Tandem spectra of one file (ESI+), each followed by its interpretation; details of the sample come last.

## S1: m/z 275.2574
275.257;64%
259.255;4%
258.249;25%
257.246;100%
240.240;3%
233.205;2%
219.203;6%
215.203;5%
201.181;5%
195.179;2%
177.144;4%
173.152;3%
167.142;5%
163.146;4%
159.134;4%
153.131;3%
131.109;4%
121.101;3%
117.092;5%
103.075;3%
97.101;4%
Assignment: Composition C16H35O3+; not identified further. This ion alone may not settle the call. Confidence 0.96. It comes off at 8.2 min.
Assigned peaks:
- 275.257 = precursor
- 257.246 = C16H33O2+ loss of H2O
- 97.101 = C7H13+

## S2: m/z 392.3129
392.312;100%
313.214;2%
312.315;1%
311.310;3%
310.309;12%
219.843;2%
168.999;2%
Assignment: Composition C22H43NNaO3+; not identified further. This ion alone may not settle the call. Confidence 0.96. It comes off at 8.4 min.
Assigned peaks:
- 392.312 = precursor
- 310.309 = C20H40NO+ loss of C2H3NaO2

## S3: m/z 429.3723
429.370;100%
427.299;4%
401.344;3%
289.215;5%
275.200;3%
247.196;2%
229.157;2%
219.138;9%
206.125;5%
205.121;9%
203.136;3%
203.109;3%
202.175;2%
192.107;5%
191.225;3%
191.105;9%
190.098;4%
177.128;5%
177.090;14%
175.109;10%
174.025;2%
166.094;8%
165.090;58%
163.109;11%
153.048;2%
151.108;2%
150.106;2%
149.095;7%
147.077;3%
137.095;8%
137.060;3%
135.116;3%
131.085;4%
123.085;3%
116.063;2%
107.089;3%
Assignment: Composition C29H49O2+; not identified further. Confidence 0.99. It comes off at 10.4 min.
Assigned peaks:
- 429.370 = precursor
- 289.215 = C19H29O2+
- 275.200 = C18H27O2+
- 219.138 = C14H19O2+
- 205.121 = C13H17O2+
- 177.090 = C11H13O2+
- 165.090 = C10H13O2+
- 137.060 = C8H9O2+
- 135.116 = C10H15+
- 131.085 = C10H11+

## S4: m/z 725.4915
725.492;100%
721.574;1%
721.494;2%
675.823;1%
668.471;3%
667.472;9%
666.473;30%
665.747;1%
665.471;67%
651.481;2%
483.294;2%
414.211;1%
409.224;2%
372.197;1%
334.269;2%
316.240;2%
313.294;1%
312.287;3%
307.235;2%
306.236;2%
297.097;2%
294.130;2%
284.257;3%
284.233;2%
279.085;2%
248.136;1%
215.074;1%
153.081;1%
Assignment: No confident match or formula. It comes off at 10.8 min.

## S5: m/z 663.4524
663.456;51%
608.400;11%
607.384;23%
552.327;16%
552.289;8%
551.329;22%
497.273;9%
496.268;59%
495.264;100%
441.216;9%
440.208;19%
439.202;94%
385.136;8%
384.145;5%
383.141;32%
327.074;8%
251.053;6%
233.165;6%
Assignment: Putatively Tris(2,4-di-tert-butylphenyl)phosphate (C42H63O4P, [M+H]+): CC(C)(C)c1ccc(OP(=O)(Oc2ccc(C(C)(C)C)cc2C(C)(C)C)Oc2ccc(C(C)(C)C)cc2C(C)(C)C)c(C(C)(C)C)c1. Class: Organic acids and derivatives > Organic phosphoric acids and derivatives. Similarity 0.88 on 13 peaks. It comes off at 11.7 min.
Assigned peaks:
- 663.456 = precursor
- 608.400 = C38H57O4P+•
- 551.329 = C34H48O4P+
- 495.264 = C30H40O4P+
- 441.216 = C26H34O4P+
- 439.202 = C26H32O4P+
- 383.141 = C22H24O4P+

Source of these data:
Sample origin: Alcyonacea (coral)
MS platform: maXis 4G
Preparation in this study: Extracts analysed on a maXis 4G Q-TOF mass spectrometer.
This injection: material: coral extract; method: maXis 4G, LC-MS/MS
Title: SIO coral
